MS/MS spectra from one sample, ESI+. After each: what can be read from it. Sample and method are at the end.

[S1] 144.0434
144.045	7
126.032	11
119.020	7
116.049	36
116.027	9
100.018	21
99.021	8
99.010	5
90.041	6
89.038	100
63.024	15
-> Ion formula C9H6NO+; adduct and structure open. Retention time: 143 s.
Annotated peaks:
144.045: C9H6NO+ precursor
116.049: C8H6N+ (loss of CO)
89.038: C7H5+ (loss of C2HNO)

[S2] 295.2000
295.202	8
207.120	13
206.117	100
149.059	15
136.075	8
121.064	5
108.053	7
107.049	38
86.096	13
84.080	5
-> Best ion formula, uncertain: C16H27N2O3+. Retention time: 108 s.
Possible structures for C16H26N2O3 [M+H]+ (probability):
O=C(CCc1ccc(O)cc1)NCCCNCCCCO (in silico) (0.18)
none of these (0.82)
Annotated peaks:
295.202: C16H27N2O3+ precursor
206.117: C12H16NO2+ (loss of C4H11NO)
149.059: C9H9O2+ (loss of C7H18N2O)
136.075: C8H10NO+ (loss of C8H17NO2)
121.064: C8H9O+ (loss of C8H18N2O2)
107.049: C7H7O+ (loss of C9H20N2O2)
86.096: C5H12N+
84.080: C5H10N+

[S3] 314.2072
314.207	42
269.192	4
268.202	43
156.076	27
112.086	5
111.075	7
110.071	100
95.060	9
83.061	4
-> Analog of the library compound (CCCCCC(CC)NC(Cc1cnc[nH]1)C(=O)O); mass difference +46.0055, +CH2O2. Formula C15H27N3O4, [M+H]+. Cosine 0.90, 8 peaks. Retention time: 102 s.
Annotated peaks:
314.207: C15H28N3O4+ precursor
268.202: C14H26N3O2+ (loss of CH2O2)
156.076: C6H10N3O2+ (loss of C9H18O2)
112.086: C5H10N3+
110.071: C5H8N3+
95.060: C5H7N2+
83.061: C4H7N2+

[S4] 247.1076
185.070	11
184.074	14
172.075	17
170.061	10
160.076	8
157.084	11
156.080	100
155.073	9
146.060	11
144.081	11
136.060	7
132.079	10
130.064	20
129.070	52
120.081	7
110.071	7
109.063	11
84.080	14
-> Likely formula C13H14N2O3 ([M+H]+, ion C13H15N2O3+). Retention time: 117 s.
Possible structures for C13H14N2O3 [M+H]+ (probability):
O=C(O)C1Cc2c([nH]c3ccccc23)C(CO)N1 (0.38)
3-(2-acetyl-1H-indol-3-yl)-2-aminopropanoic acid, CC(=O)c1[nH]c2ccccc2c1CC(N)C(=O)O (0.04)
3-(3-acetylindol-3-yl)-2-aminopropanoic acid, CC(=O)C1(CC(N)C(=O)O)C=Nc2ccccc21 (0.03)
none of these (0.55)
Annotated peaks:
185.070: C11H9N2O+ (loss of C2H6O2)
184.074: C12H10NO+ (loss of CH5NO2)
172.075: C11H10NO+ (loss of C2H5NO2)
170.061: C11H8NO+ (loss of C2H7NO2)
160.076: C10H10NO+ (loss of C3H5NO2)
156.080: C11H10N+ (loss of C2H5NO3)
146.060: C9H8NO+ (loss of C4H7NO2)
144.081: C10H10N+ (loss of C3H5NO3)
132.079: C9H10N+ (loss of C4H5NO3)
130.064: C9H8N+ (loss of C4H7NO3)
129.070: C10H9+ (loss of C3H6N2O3)
120.081: C8H10N+ (loss of C5H5NO3)
109.063: C7H9O+ (loss of C6H6N2O2)
84.080: C5H10N+ (loss of C8H5NO3)

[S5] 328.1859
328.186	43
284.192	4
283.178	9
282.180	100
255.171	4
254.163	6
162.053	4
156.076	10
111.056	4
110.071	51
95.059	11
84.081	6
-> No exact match. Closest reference: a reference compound, CCCCCCCCC(=O)NC(Cc1c[nH]cn1)C(=O)O ([M+H]+ 296.1969), shifted by +31.9898 (+O2). So [M+H]+ of C15H25N3O5. Treat the relationship as a lead only. Retention time: 133 s.
Annotated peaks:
328.186: C15H26N3O5+ precursor
282.180: C14H24N3O3+ (loss of CH2O2)
255.171: C13H23N2O3+ (loss of C2H3NO2)
156.076: C6H10N3O2+ (loss of C9H16O3)
111.056: C5H7N2O+
110.071: C5H8N3+
95.059: C5H7N2+
84.081: C5H10N+

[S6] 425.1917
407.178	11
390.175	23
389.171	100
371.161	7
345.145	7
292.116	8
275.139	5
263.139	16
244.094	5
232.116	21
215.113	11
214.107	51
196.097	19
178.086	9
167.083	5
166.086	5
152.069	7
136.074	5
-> Likely formula C20H28N2O8 ([M+H]+, ion C20H29N2O8+). Retention time: 126 s.
Possible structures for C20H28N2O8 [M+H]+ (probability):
O=C(O)C(Cc1ccccc1)NC(=O)C1CCCN1CC(=O)C(O)C(O)C(O)CO (in silico) (0.18)
O=C(O)C(Cc1ccccc1)NC(=O)C1CCCN1CC1(O)OC(CO)C(O)C1O (in silico) (0.06)
none of these (0.76)
Annotated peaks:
407.178: C20H27N2O7+ (loss of H2O)
389.171: C20H25N2O6+ (loss of 2 H2O)
371.161: C20H23N2O5+ (loss of 3 H2O)
345.145: C18H21N2O5+ (loss of C2H8O3)
292.116: C15H18NO5+ (loss of C5H11NO3)
275.139: C15H19N2O3+ (loss of C5H10O5)
263.139: C14H19N2O3+ (loss of C6H10O5)
244.094: C14H14NO3+ (loss of C6H15NO5)
232.116: C10H18NO5+ (loss of C10H11NO3)
214.107: C10H16NO4+
196.097: C10H14NO3+
178.086: C10H12NO2+
167.083: C13H11+
166.086: C9H12NO2+
152.069: C8H10NO2+
136.074: C8H10NO+

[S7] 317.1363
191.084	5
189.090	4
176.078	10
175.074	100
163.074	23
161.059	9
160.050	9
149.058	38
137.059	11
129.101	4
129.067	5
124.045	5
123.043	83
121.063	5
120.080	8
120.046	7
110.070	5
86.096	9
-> Ion formula C18H21O5+; adduct and structure open. Retention time: 181 s.
Annotated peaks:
191.084: C15H11+ (loss of C3H10O5)
189.090: C12H13O2+ (loss of C6H8O3)
175.074: C11H11O2+ (loss of C7H10O3)
163.074: C10H11O2+ (loss of C8H10O3)
161.059: C10H9O2+ (loss of C8H12O3)
149.058: C9H9O2+ (loss of C9H12O3)
137.059: C8H9O2+ (loss of C10H12O3)
129.067: C10H9+ (loss of C8H12O5)
123.043: C7H7O2+ (loss of C11H14O3)
121.063: C8H9O+ (loss of C10H12O4)

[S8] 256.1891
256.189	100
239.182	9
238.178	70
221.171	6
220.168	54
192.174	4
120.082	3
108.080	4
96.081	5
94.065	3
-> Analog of delta-Undecalactone (CCCCCCC1CCCC(=O)O1); mass difference +71.0371, +C3H5NO. Formula C14H25NO3, [M+H]+. Treat the relationship as a lead only. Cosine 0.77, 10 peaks. Retention time: 167 s.
Annotated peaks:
256.189: C14H26NO3+ precursor
238.178: C14H24NO2+ (loss of H2O)
220.168: C14H22NO+ (loss of 2 H2O)

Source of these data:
Species: Mus musculus
Acquired on: maXis
Preparation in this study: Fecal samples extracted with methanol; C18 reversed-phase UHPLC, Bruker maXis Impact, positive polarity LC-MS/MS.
Material: feces
Extract: methanol
Method: C18 RP-UHPLC, positive mode, maXis Impact
Project: SEED Mouse Fecal
MassIVE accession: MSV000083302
